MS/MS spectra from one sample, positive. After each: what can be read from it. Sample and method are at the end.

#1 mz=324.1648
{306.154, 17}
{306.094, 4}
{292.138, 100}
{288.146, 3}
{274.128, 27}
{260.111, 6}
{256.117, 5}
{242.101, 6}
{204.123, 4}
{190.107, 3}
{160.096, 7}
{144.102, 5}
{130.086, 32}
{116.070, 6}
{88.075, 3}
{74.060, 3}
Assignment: The ion is C13H26NO8+. Likely class: Organooxygen compounds. Observed at 0.8 min.
Assigned peaks: m/z 116.070 C5H10NO2+; m/z 130.086 C6H12NO2+ loss of C7H14O6; m/z 144.102 C7H14NO2+ loss of C6H12O6; m/z 160.096 C7H14NO3+ loss of C6H12O5; m/z 242.101 C11H16NO5+ loss of C2H10O3; m/z 256.117 C12H18NO5+ loss of CH8O3; m/z 260.111 C11H18NO6+ loss of C2H8O2; m/z 274.128 C12H20NO6+ loss of CH6O2; m/z 292.138 C12H22NO7+ loss of CH4O; m/z 306.154 C13H24NO7+ loss of H2O

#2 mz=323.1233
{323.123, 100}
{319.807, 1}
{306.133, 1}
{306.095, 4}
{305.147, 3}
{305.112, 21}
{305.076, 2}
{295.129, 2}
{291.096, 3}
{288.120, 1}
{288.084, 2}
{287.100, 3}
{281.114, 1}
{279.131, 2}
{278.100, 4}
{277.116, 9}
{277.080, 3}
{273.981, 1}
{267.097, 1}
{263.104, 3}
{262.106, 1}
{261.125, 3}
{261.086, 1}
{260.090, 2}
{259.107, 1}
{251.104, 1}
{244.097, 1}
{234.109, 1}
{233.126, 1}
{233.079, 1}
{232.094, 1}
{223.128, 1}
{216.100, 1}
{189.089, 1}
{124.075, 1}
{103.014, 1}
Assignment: The ion is C15H19N2O6+. Observed at 1.3 min.
Assigned peaks: m/z 103.014 C2H3N2O3+; m/z 124.075 C7H10NO+ loss of C8H9NO5; m/z 259.107 C14H15N2O3+ loss of CH2O2 + H2O; m/z 260.090 C14H14NO4+ loss of CH5NO2; m/z 261.086 C13H13N2O4+ loss of C2H6O2; m/z 262.106 C14H16NO4+ loss of CH3NO2; m/z 267.097 C12H15N2O5+ loss of C3H4O; m/z 277.080 C13H13N2O5+ loss of C2H6O; m/z 291.096 C14H15N2O5+ loss of CH4O; m/z 305.112 C15H17N2O5+ loss of H2O; m/z 306.095 C15H16NO6+ loss of NH3; m/z 323.123 C15H19N2O6+ (precursor)

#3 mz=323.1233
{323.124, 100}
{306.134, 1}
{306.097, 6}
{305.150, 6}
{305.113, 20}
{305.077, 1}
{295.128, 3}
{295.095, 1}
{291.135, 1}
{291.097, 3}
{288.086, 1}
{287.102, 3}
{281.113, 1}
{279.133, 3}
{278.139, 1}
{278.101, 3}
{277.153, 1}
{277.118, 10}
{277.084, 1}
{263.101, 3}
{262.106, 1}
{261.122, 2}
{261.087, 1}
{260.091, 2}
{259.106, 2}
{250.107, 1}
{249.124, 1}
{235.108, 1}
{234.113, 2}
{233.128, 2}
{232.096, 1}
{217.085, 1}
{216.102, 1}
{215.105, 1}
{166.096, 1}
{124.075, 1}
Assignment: The ion is C15H19N2O6+. Observed at 2.0 min.
Assigned peaks: m/z 124.075 C7H10NO+ loss of C8H9NO5; m/z 215.105 C14H15O2+ loss of CH4N2O4; m/z 216.102 C13H14NO2+ loss of C2H5NO4; m/z 217.085 C13H13O3+ loss of C2H6N2O3; m/z 232.096 C13H14NO3+ loss of C2H5NO3; m/z 233.128 C13H17N2O2+ loss of C2H2O4; m/z 234.113 C13H16NO3+ loss of C2H3NO3; m/z 250.107 C13H16NO4+ loss of C2H3NO2; m/z 260.091 C14H14NO4+ loss of CH5NO2; m/z 261.122 C14H17N2O3+ loss of CH2O3; m/z 262.106 C14H16NO4+ loss of CH3NO2; m/z 263.101 C13H15N2O4+ loss of C2H4O2; m/z 278.101 C14H16NO5+ loss of CH3NO; m/z 279.133 C14H19N2O4+ loss of CO2; m/z 287.102 C15H15N2O4+ loss of 2 H2O; m/z 288.086 C15H14NO5+ loss of H2O + NH3; m/z 295.128 C14H19N2O5+ loss of CO; m/z 305.113 C15H17N2O5+ loss of H2O; m/z 306.097 C15H16NO6+ loss of NH3; m/z 323.124 C15H19N2O6+ (precursor)

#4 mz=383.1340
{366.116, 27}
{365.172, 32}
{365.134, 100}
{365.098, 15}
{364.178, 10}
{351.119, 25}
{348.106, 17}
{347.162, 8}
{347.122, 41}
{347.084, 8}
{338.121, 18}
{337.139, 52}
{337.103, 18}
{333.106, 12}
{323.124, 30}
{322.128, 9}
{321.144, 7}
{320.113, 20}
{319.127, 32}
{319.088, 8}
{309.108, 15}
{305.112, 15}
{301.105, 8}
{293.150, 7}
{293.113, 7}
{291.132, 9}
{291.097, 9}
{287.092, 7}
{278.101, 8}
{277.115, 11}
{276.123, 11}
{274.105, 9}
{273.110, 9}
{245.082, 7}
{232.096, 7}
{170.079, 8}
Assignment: Unknown. Observed at 2.6 min.

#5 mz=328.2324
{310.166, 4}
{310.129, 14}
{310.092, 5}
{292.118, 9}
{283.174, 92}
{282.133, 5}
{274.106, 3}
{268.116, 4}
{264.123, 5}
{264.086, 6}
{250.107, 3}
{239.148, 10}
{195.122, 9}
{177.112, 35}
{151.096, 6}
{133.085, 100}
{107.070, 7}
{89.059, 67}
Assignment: C14H34NO7+; most likely C14H30O7 as [M+NH4]+. No structure assigned. Likely class: Organooxygen compounds. Observed at 2.6 min.
Assigned peaks: m/z 89.059 C4H9O2+; m/z 107.070 C4H11O3+; m/z 133.085 C6H13O3+ loss of C8H21NO4; m/z 151.096 C6H15O4+ loss of C8H19NO3; m/z 177.112 C8H17O4+ loss of C6H17NO3; m/z 195.122 C8H19O5+ loss of C6H15NO2; m/z 239.148 C10H23O6+ loss of C4H11NO; m/z 283.174 C12H27O7+ loss of C2H7N

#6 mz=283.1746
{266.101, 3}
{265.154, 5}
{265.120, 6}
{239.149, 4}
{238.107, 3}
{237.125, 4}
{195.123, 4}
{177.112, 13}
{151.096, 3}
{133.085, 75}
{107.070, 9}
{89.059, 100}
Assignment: [M+H]+, C12H26O7, OCCOCCOCCOCCOCCOCCO, Hexaethylene glycol [level 2] No standard was run, so an isomer is possible. Class: Organooxygen compounds. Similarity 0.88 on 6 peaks. Co-elutes with scan 5, which gives this ion as a fragment: possibly formed in the source. Observed at 2.7 min.
Assigned peaks: m/z 89.059 C4H9O2+ (*CCOCCO); m/z 133.085 C6H13O3+ (*CCOCCOCCO); m/z 151.096 C6H15O4+ (*OCCOCCOCCO); m/z 177.112 C8H17O4+ (*CCOCCOCCOCCO); m/z 195.123 C8H19O5+ (*OCCOCCOCCOCCO); m/z 239.149 C10H23O6+ loss of C2H4O

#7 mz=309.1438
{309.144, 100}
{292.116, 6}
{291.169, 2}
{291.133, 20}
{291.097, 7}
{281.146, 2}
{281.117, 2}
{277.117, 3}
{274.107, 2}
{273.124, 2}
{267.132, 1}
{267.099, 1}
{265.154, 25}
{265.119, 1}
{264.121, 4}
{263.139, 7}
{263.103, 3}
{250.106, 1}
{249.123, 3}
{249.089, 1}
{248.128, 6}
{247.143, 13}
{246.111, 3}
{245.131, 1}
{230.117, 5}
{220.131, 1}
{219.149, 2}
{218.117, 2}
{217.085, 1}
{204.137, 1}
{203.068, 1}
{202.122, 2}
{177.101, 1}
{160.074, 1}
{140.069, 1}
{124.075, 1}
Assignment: The ion is C15H21N2O5+. Observed at 2.8 min.
Assigned peaks: m/z 124.075 C7H10NO+ loss of C8H11NO4; m/z 140.069 C7H10NO2+ loss of C8H11NO3; m/z 160.074 C10H10NO+ loss of C5H11NO4; m/z 177.101 C10H13N2O+ loss of C5H8O4; m/z 202.122 C13H16NO+ loss of C2H5NO4; m/z 204.137 C13H18NO+ loss of C2H3NO4; m/z 217.085 C13H13O3+ loss of C2H8N2O2; m/z 218.117 C13H16NO2+ loss of C2H5NO3; m/z 219.149 C13H19N2O+ loss of C2H2O4; m/z 230.117 C14H16NO2+ loss of CH5NO3; m/z 246.111 C14H16NO3+ loss of CH5NO2; m/z 247.143 C14H19N2O2+ loss of CH2O3; m/z 248.128 C14H18NO3+ loss of CH3NO2; m/z 249.123 C13H17N2O3+ loss of C2H4O2; m/z 264.121 C14H18NO4+ loss of CH3NO; m/z 265.154 C14H21N2O3+ loss of CO2; m/z 267.132 C13H19N2O4+ loss of C2H2O; m/z 274.107 C15H16NO4+ loss of H2O + NH3; m/z 277.117 C14H17N2O4+ loss of CH4O; m/z 291.133 C15H19N2O4+ loss of H2O; m/z 292.116 C15H18NO5+ loss of NH3; m/z 309.144 C15H21N2O5+ (precursor)

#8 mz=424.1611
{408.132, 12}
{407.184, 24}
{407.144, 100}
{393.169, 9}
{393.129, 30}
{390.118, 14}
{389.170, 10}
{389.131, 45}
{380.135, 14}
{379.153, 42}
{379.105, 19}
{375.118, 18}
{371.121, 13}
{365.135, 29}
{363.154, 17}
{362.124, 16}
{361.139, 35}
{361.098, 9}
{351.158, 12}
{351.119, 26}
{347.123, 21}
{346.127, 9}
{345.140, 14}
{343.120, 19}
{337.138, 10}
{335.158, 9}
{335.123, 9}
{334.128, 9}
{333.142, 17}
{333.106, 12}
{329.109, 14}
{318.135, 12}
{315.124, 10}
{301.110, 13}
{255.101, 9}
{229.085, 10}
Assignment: Unassigned. Observed at 2.9 min.

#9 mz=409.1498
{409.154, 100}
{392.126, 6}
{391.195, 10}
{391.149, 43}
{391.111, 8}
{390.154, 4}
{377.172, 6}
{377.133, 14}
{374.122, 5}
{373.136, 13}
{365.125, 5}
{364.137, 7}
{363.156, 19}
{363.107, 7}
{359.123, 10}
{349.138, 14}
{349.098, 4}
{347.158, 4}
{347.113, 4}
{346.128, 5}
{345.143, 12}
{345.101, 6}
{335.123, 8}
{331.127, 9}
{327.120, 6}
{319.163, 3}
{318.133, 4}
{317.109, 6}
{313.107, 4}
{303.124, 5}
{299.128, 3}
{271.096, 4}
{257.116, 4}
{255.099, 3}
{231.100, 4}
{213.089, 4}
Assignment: Not annotated. Observed at 3.2 min.

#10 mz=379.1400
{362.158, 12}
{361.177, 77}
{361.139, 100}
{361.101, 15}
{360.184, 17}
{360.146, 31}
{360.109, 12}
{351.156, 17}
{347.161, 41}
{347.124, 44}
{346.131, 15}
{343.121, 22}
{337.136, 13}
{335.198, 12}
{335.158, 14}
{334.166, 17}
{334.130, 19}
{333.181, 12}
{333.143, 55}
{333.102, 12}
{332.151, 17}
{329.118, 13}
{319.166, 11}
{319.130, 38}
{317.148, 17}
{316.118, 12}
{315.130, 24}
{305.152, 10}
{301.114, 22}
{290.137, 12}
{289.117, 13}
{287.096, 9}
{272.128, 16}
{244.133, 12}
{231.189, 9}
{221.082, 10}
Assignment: No confident match or formula. Observed at 3.4 min.

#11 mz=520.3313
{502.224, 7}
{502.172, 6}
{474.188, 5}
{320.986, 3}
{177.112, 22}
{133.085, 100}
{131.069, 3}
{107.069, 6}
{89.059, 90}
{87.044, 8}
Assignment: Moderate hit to undecaethylene glycol, OCCOCCOCCOCCOCCOCCOCCOCCOCCOCCOCCO; C22H46O12 as [M+NH4]+. The formula is firmer than the structure. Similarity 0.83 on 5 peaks. Observed at 3.8 min.
Assigned peaks: m/z 87.044 C4H7O2+; m/z 89.059 C4H9O2+; m/z 131.069 C6H11O3+; m/z 133.085 C6H13O3+; m/z 177.112 C8H17O4+

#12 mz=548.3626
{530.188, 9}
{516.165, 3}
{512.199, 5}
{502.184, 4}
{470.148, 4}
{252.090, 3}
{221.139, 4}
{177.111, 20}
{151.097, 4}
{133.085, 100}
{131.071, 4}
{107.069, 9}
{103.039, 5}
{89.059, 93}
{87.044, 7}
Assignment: C24H54NO12+; most likely C24H50O12 as [M+NH4]+. No structure assigned. Likely class: Organooxygen compounds. Observed at 3.8 min.
Assigned peaks: m/z 87.044 C4H7O2+; m/z 89.059 C4H9O2+; m/z 103.039 C4H7O3+; m/z 107.069 C4H11O3+; m/z 133.085 C6H13O3+; m/z 151.097 C6H15O4+; m/z 177.111 C8H17O4+
Structure candidates for C24H50O12 [M+NH4]+, most likely first: CCOCCOCCOCCOCCOCCOCCOCCOCCOCCOCCOCCO (in silico) 0.13; not listed 0.87

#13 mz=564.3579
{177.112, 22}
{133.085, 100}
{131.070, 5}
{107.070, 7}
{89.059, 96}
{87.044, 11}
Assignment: Level 3: C24H50O13 | [M+NH4]+ | dodecaethylene glycol or isomer | C(COCCOCCOCCOCCOCCOCCOCCOCCO)OCCOCCOCCO. Class: Organic oxygen compounds > Organooxygen compounds. Observed at 3.9 min.
Assigned peaks: m/z 87.044 C4H7O2+; m/z 89.059 C4H9O2+; m/z 131.070 C6H11O3+; m/z 133.085 C6H13O3+; m/z 177.112 C8H17O4+

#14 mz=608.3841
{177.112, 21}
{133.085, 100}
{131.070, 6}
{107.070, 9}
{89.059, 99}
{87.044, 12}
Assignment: Formula C26H54O14, ion [M+NH4]+. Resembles HO-PEG13-OH (O(CCOCCO)CCOCCOCCOCCOCCOCCOCCOCCOCCOCCOCCO) but not peak for peak; possibly an isomer. Observed at 4.1 min.
Assigned peaks: m/z 87.044 C4H7O2+; m/z 89.059 C4H9O2+; m/z 133.085 C6H13O3+; m/z 177.112 C8H17O4+

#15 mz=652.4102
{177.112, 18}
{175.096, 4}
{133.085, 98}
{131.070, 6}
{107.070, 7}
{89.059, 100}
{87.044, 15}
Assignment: Formula C28H58O15, ion [M+NH4]+. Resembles HO-PEG14-OH (OCCOCCOCCOCCOCCOCCOCCOCCOCCOCCOCCOCCOCCOCCO) but not peak for peak; possibly an isomer. Observed at 4.2 min.
Assigned peaks: m/z 87.044 C4H7O2+; m/z 89.059 C4H9O2+; m/z 131.070 C6H11O3+; m/z 133.085 C6H13O3+; m/z 175.096 C8H15O4+; m/z 177.112 C8H17O4+

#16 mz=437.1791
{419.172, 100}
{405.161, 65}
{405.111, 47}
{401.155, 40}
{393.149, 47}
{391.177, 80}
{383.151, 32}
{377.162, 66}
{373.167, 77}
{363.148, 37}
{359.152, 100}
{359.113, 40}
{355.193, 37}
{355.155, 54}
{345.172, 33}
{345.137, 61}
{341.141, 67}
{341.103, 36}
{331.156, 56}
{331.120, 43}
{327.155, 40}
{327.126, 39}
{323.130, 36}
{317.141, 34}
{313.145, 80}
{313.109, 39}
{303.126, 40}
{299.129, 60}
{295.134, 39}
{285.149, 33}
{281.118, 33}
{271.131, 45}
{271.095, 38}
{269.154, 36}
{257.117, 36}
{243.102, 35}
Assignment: Not annotated. Observed at 5.4 min.

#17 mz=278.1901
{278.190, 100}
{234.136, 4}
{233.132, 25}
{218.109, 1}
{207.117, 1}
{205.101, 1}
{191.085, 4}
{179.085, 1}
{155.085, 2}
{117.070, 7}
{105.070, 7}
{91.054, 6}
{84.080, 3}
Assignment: C20H23N, seen as [M+H]+. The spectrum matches Amitriptyline, CN(C)CCC=C1c2ccccc2CCc2ccccc21 (MSI level 2). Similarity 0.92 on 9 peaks. Observed at 6.4 min.
Assigned peaks: m/z 84.080 C5H10N+ loss of C15H14; m/z 91.054 C7H7+ benzyl/tropylium; m/z 105.070 C8H9+ loss of C12H15N; m/z 117.070 C9H9+ loss of C11H15N; m/z 155.085 C12H11+ loss of C8H13N; m/z 179.085 C14H11+ loss of C6H13N; m/z 191.085 C15H11+ loss of C5H13N; m/z 205.101 C16H13+ (*C=C1c2ccccc2CCc2ccccc21); m/z 233.132 C18H17+ loss of C2H7N; m/z 278.190 C20H24N+ (precursor)

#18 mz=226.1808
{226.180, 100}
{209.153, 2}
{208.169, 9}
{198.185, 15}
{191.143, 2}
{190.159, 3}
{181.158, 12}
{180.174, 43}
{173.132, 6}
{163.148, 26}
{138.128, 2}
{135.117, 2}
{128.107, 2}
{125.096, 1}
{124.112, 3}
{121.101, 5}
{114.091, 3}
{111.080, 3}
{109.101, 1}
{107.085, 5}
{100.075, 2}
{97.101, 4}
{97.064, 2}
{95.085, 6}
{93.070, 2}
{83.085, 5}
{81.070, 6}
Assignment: The ion is C13H24NO2+. Observed at 6.5 min.
Assigned peaks: m/z 81.070 C6H9+ loss of C7H15NO2; m/z 83.085 C6H11+ loss of C7H13NO2; m/z 95.085 C7H11+ loss of C6H13NO2; m/z 97.064 C6H9O+ loss of C7H15NO; m/z 97.101 C7H13+ loss of C6H11NO2; m/z 100.075 C5H10NO+ loss of C8H14O; m/z 107.085 C8H11+ loss of C5H13NO2; m/z 111.080 C7H11O+ loss of C6H13NO; m/z 114.091 C6H12NO+ loss of C7H12O; m/z 121.101 C9H13+ loss of C4H11NO2; m/z 124.112 C8H14N+ loss of C5H10O2; m/z 128.107 C7H14NO+ loss of C6H10O; m/z 138.128 C9H16N+ loss of C4H8O2; m/z 163.148 C12H19+ loss of CH5NO2; m/z 173.132 C13H17+ loss of 2 H2O + NH3; m/z 180.174 C12H22N+ loss of CH2O2; m/z 181.158 C12H21O+ loss of CH3NO; m/z 190.159 C13H20N+ loss of 2 H2O; m/z 191.143 C13H19O+ loss of H2O + NH3; m/z 198.185 C12H24NO+ loss of CO; m/z 208.169 C13H22NO+ loss of H2O; m/z 209.153 C13H21O2+ loss of NH3; m/z 226.180 C13H24NO2+ (precursor)

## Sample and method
Source given for the study: environmental samples
MS platform: Q Exactive
Setting: California Current Ecosystem, deep water (>500 m)
Material: deep seawater dissolved organic matter
Dataset: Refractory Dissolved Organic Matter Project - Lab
Keywords: dissolved organic matter
